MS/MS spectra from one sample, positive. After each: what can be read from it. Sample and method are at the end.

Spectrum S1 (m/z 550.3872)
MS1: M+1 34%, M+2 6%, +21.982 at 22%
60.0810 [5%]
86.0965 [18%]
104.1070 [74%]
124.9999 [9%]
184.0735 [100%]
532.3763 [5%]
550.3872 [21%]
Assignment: lysophosphatidylcholine; LPC 20:1; C28H56NO7P; [M+H]+. RT = 16.4 min Energy setting: 32.
Peaks:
  m/z 60.0810 C3H10N+
  m/z 86.0965 C5H12N+
  m/z 104.1070 C5H14NO+
  m/z 124.9999 C2H6O4P+
  m/z 184.0735 C5H15NO4P+
  m/z 532.3763 C28H55NO6P+ (loss of H2O)
  m/z 550.3872 C28H57NO7P+ (precursor)

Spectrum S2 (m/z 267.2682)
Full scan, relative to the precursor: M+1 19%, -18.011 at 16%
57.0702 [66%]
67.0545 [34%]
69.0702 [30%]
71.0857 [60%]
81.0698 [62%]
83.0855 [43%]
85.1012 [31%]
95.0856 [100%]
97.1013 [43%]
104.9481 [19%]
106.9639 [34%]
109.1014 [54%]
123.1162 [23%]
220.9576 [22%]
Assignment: The ion is C18H35O+. Likely class: Fatty Acyls. RT = 16.4 min Energy setting: 32.
Peaks:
  m/z 57.0702 C4H9+
  m/z 67.0545 C5H7+
  m/z 69.0702 C5H9+
  m/z 71.0857 C5H11+
  m/z 81.0698 C6H9+
  m/z 83.0855 C6H11+
  m/z 85.1012 C6H13+
  m/z 95.0856 C7H11+
  m/z 97.1013 C7H13+
  m/z 109.1014 C8H13+
  m/z 123.1162 C9H15+

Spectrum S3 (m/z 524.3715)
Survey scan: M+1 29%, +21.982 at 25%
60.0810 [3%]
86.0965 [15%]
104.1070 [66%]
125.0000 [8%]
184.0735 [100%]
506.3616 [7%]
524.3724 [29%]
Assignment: lysophosphatidylcholine; LPC 18:0; C26H54NO7P; [M+H]+. RT = 16.4 min Energy setting: 32.
Peaks:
  m/z 86.0965 C5H12N+
  m/z 104.1070 C5H14NO+
  m/z 125.0000 C2H6O4P+
  m/z 184.0735 C5H15NO4P+
  m/z 506.3616 C26H53NO6P+ (loss of H2O)
  m/z 524.3724 C26H55NO7P+ (precursor)

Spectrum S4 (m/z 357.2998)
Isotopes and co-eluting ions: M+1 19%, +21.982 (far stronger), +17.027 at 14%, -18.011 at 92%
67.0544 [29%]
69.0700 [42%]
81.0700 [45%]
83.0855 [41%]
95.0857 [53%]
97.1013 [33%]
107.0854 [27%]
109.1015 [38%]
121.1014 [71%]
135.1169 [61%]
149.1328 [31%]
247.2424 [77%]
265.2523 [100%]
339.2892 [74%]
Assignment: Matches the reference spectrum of MG 18:1: C21H40O4, ion [M+H]+. Compound class: monoacylglycerol. RT = 16.4 min Energy setting: 32.
Peaks:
  m/z 67.0544 C5H7+
  m/z 69.0700 C5H9+
  m/z 81.0700 C6H9+
  m/z 83.0855 C6H11+
  m/z 95.0857 C7H11+
  m/z 97.1013 C7H13+
  m/z 107.0854 C8H11+
  m/z 109.1015 C8H13+
  m/z 121.1014 C9H13+
  m/z 135.1169 C10H15+
  m/z 149.1328 C11H17+
  m/z 247.2424 C18H31+
  m/z 265.2523 C18H33O+ (loss of C3H8O3)
  m/z 339.2892 C21H39O3+ (loss of H2O)

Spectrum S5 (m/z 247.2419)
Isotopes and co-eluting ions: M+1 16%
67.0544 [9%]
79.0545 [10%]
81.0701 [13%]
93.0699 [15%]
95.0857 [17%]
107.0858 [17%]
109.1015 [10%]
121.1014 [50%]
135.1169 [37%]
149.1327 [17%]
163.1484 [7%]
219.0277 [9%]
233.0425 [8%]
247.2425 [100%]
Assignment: The ion is C18H31+. Possibly formed in the source. RT = 16.4 min Energy setting: 32.
Peaks:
  m/z 67.0544 C5H7+
  m/z 79.0545 C6H7+
  m/z 81.0701 C6H9+
  m/z 93.0699 C7H9+
  m/z 95.0857 C7H11+
  m/z 107.0858 C8H11+
  m/z 109.1015 C8H13+
  m/z 121.1014 C9H13+
  m/z 135.1169 C10H15+
  m/z 149.1327 C11H17+ (loss of C7H14)
  m/z 163.1484 C12H19+ (loss of C6H12)
  m/z 247.2425 C18H31+ (precursor)

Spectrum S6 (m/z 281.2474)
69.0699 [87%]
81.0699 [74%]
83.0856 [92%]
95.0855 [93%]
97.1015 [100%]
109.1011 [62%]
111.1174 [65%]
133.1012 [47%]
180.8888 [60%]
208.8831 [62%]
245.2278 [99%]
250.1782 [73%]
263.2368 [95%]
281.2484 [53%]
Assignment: The ion is C18H33O2+. RT = 16.4 min Energy setting: 32.
Peaks:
  m/z 69.0699 C5H9+
  m/z 81.0699 C6H9+
  m/z 83.0856 C6H11+
  m/z 95.0855 C7H11+
  m/z 97.1015 C7H13+
  m/z 109.1011 C8H13+
  m/z 111.1174 C8H15+
  m/z 133.1012 C10H13+
  m/z 263.2368 C18H31O+ (loss of H2O)
  m/z 281.2484 C18H33O2+ (precursor)

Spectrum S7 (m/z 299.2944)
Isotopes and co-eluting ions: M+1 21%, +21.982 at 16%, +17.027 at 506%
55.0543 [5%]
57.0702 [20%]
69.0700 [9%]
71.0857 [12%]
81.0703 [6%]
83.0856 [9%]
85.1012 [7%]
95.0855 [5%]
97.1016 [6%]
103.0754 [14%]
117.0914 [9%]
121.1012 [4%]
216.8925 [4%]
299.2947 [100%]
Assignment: C19H39O2+; most likely C19H38O2 as [M+H]+. No structure assigned. RT = 16.4 min Energy setting: 32.
Peaks:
  m/z 55.0543 C4H7+
  m/z 57.0702 C4H9+
  m/z 69.0700 C5H9+
  m/z 71.0857 C5H11+
  m/z 81.0703 C6H9+
  m/z 83.0856 C6H11+
  m/z 85.1012 C6H13+
  m/z 95.0855 C7H11+
  m/z 97.1016 C7H13+
  m/z 103.0754 C5H11O2+
  m/z 117.0914 C6H13O2+
  m/z 121.1012 C9H13+
  m/z 299.2947 C19H39O2+ (precursor)

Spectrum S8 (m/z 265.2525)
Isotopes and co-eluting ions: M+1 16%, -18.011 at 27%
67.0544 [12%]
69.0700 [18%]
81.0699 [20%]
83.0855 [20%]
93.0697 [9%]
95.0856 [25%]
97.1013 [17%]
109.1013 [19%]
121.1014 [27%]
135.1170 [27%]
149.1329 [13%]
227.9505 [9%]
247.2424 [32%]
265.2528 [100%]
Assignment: The ion is C18H33O+. Likely class: Fatty Acyls. Possibly formed in the source. RT = 16.4 min Energy setting: 32.
Peaks:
  m/z 67.0544 C5H7+
  m/z 69.0700 C5H9+
  m/z 81.0699 C6H9+
  m/z 83.0855 C6H11+
  m/z 93.0697 C7H9+
  m/z 95.0856 C7H11+
  m/z 97.1013 C7H13+
  m/z 109.1013 C8H13+
  m/z 121.1014 C9H13+
  m/z 135.1170 C10H15+
  m/z 149.1329 C11H17+
  m/z 247.2424 C18H31+ (loss of H2O)
  m/z 265.2528 C18H33O+ (precursor)

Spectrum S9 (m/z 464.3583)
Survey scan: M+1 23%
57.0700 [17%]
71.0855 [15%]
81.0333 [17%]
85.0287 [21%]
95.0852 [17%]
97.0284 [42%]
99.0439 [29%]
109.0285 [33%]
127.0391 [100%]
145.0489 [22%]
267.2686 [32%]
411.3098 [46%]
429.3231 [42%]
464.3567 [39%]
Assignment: C24H50NO7+; most likely C24H46O7 as [M+NH4]+. No structure assigned. RT = 16.4 min Energy setting: 32.
Possible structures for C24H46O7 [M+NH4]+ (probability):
  CCCCCCCCCCCCCCCCCC(=O)OCC1OC(O)C(O)C(O)C1O, p=19%
  CCCCCCCCCCCCCCCCCC(=O)OC1C(O)C(O)C(O)C(O)C1O, p=6%
  CCCCCCCCCCCCCCCC(=O)OCC1OC(OCC)C(O)C(O)C1O, p=5%
  something else, p=70%
Peaks:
  m/z 57.0700 C4H9+
  m/z 71.0855 C5H11+
  m/z 81.0333 C5H5O+
  m/z 85.0287 C4H5O2+
  m/z 95.0852 C7H11+
  m/z 97.0284 C5H5O2+
  m/z 99.0439 C5H7O2+
  m/z 109.0285 C6H5O2+
  m/z 127.0391 C6H7O3+
  m/z 145.0489 C6H9O4+
  m/z 267.2686 C18H35O+
  m/z 411.3098 C24H43O5+ (loss of 2 H2O + NH3)
  m/z 464.3567 C24H50NO7+ (precursor)

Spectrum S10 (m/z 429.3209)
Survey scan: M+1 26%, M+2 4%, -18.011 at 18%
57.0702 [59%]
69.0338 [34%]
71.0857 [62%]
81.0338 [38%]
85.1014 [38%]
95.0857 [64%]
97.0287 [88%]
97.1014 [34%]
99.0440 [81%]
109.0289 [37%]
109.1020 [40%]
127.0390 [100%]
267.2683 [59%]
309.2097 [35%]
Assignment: The ion is C24H45O6+. RT = 16.4 min Energy setting: 32.
Peaks:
  m/z 57.0702 C4H9+
  m/z 69.0338 C4H5O+
  m/z 71.0857 C5H11+
  m/z 81.0338 C5H5O+
  m/z 85.1014 C6H13+
  m/z 95.0857 C7H11+
  m/z 97.0287 C5H5O2+
  m/z 97.1014 C7H13+
  m/z 99.0440 C5H7O2+
  m/z 109.0289 C6H5O2+
  m/z 109.1020 C8H13+
  m/z 127.0390 C6H7O3+
  m/z 267.2683 C18H35O+

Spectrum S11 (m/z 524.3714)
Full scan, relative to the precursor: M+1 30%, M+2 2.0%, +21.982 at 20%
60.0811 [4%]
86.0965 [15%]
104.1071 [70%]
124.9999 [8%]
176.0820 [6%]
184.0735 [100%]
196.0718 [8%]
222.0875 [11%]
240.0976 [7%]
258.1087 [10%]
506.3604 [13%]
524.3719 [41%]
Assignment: Level 3: LPC 18:0 | C26H54NO7P | [M+H]+. RT = 16.4 min Energy setting: 32.
Peaks:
  m/z 86.0965 C5H12N+
  m/z 104.1071 C5H14NO+
  m/z 124.9999 C2H6O4P+
  m/z 184.0735 C5H15NO4P+
  m/z 506.3604 C26H53NO6P+ (loss of H2O)
  m/z 524.3719 C26H55NO7P+ (precursor)

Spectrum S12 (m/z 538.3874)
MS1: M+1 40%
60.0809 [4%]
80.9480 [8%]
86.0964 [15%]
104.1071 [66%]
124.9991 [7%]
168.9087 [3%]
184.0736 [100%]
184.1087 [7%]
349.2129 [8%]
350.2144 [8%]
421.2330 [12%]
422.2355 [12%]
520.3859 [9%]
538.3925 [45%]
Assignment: [M+H]+ of LPC 19:0, C27H56NO7P (rule-based lipid annotation). RT = 16.5 min Energy setting: 32.
Peaks:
  m/z 60.0809 C3H10N+
  m/z 86.0964 C5H12N+
  m/z 104.1071 C5H14NO+
  m/z 124.9991 C2H6O4P+
  m/z 184.0736 C5H15NO4P+
  m/z 349.2129 C17H34O5P+
  m/z 538.3925 C27H57NO7P+ (precursor)

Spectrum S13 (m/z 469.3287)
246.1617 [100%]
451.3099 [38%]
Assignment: The ion is C28H46NaO4+. This ion alone may not settle the call. RT = 16.5 min Energy setting: 32.
Peaks:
  m/z 246.1617 C16H22O2+•

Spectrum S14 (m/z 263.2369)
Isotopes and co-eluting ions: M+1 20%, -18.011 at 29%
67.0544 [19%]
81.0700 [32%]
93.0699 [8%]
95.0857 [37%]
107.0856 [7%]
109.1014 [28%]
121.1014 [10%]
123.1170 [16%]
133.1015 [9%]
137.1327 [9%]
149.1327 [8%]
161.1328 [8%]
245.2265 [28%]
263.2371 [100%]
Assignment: The ion is C18H31O+. Likely class: Fatty Acyls. RT = 16.5 min Energy setting: 32.
Peaks:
  m/z 67.0544 C5H7+
  m/z 81.0700 C6H9+
  m/z 93.0699 C7H9+
  m/z 95.0857 C7H11+
  m/z 107.0856 C8H11+
  m/z 109.1014 C8H13+
  m/z 121.1014 C9H13+
  m/z 123.1170 C9H15+
  m/z 133.1015 C10H13+
  m/z 137.1327 C10H17+
  m/z 149.1327 C11H17+
  m/z 161.1328 C12H17+
  m/z 245.2265 C18H29+ (loss of H2O)
  m/z 263.2371 C18H31O+ (precursor)

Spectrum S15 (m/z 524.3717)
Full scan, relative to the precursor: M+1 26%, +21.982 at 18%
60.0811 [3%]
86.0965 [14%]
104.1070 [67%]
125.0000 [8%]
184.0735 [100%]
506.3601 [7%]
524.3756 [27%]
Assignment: [M+H]+ of LPC 18:0, C26H54NO7P (rule-based lipid annotation). RT = 16.5 min Energy setting: 32.
Peaks:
  m/z 86.0965 C5H12N+
  m/z 104.1070 C5H14NO+
  m/z 125.0000 C2H6O4P+
  m/z 184.0735 C5H15NO4P+
  m/z 506.3601 C26H53NO6P+ (loss of H2O)
  m/z 524.3756 C26H55NO7P+ (precursor)

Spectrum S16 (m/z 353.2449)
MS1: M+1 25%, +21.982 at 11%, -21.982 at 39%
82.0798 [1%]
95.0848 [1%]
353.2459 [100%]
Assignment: The ion is C22H34NaO2+. This ion alone may not settle the call. RT = 16.6 min Energy setting: 32.
Peaks:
  m/z 95.0848 C7H11+
  m/z 353.2459 C22H34NaO2+ (precursor)

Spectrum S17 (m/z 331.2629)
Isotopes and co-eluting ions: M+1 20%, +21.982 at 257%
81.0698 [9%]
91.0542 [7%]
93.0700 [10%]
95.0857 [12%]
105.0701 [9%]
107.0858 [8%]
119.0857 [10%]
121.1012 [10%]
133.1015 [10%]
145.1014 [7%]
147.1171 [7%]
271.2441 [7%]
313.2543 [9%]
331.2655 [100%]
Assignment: Tentative: FA 22:5 (C22H34O2, [M+H]+). The spectrum does not separate it from FA 20:5 ethyl ester. (fatty acid). RT = 16.6 min Energy setting: 32.
Peaks:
  m/z 81.0698 C6H9+
  m/z 91.0542 C7H7+
  m/z 93.0700 C7H9+
  m/z 95.0857 C7H11+
  m/z 105.0701 C8H9+
  m/z 107.0858 C8H11+
  m/z 119.0857 C9H11+
  m/z 121.1012 C9H13+
  m/z 133.1015 C10H13+
  m/z 145.1014 C11H13+
  m/z 147.1171 C11H15+
  m/z 331.2655 C22H35O2+ (precursor)

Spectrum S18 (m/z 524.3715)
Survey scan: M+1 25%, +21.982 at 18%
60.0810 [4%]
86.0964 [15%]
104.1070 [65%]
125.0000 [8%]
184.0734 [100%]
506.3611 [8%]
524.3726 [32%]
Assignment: Fragments are those of a lysophosphatidylcholine. Mass fits LPC 18:0, C26H54NO7P, as [M+H]+. Branching and the place of the chain on the backbone are not determined. RT = 16.6 min Energy setting: 32.
Peaks:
  m/z 86.0964 C5H12N+
  m/z 104.1070 C5H14NO+
  m/z 125.0000 C2H6O4P+
  m/z 184.0734 C5H15NO4P+
  m/z 506.3611 C26H53NO6P+ (loss of H2O)
  m/z 524.3726 C26H55NO7P+ (precursor)

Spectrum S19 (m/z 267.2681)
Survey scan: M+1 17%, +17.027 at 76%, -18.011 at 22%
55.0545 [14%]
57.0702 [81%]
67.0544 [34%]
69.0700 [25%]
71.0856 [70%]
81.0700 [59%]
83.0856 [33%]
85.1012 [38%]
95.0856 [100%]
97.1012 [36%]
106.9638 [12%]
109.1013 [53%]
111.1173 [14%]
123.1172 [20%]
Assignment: The ion is C18H35O+. Likely class: Fatty Acyls. RT = 16.6 min Energy setting: 32.
Peaks:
  m/z 55.0545 C4H7+
  m/z 57.0702 C4H9+
  m/z 67.0544 C5H7+
  m/z 69.0700 C5H9+
  m/z 71.0856 C5H11+
  m/z 81.0700 C6H9+
  m/z 83.0856 C6H11+
  m/z 85.1012 C6H13+
  m/z 95.0856 C7H11+
  m/z 97.1012 C7H13+
  m/z 109.1013 C8H13+
  m/z 111.1173 C8H15+
  m/z 123.1172 C9H15+

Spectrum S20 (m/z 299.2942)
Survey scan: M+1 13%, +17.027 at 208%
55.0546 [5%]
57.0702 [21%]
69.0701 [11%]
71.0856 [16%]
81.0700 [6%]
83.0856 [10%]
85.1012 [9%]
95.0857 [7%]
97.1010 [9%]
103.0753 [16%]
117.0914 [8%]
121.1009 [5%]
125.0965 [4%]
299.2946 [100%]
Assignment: C19H39O2+; most likely C19H38O2 as [M+H]+. No structure assigned. Likely class: Fatty Acyls. RT = 16.6 min Energy setting: 32.
Peaks:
  m/z 55.0546 C4H7+
  m/z 57.0702 C4H9+
  m/z 69.0701 C5H9+
  m/z 71.0856 C5H11+
  m/z 81.0700 C6H9+
  m/z 83.0856 C6H11+
  m/z 85.1012 C6H13+
  m/z 95.0857 C7H11+
  m/z 97.1010 C7H13+
  m/z 103.0753 C5H11O2+
  m/z 117.0914 C6H13O2+
  m/z 121.1009 C9H13+
  m/z 125.0965 C8H13O+
  m/z 299.2946 C19H39O2+ (precursor)

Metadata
Sample origin: Homo sapiens
MS platform: Thermo Q Exactive HF-X Orbitrap
Run type: standard
Material: NIST SRM 1950 blood plasma
Sample: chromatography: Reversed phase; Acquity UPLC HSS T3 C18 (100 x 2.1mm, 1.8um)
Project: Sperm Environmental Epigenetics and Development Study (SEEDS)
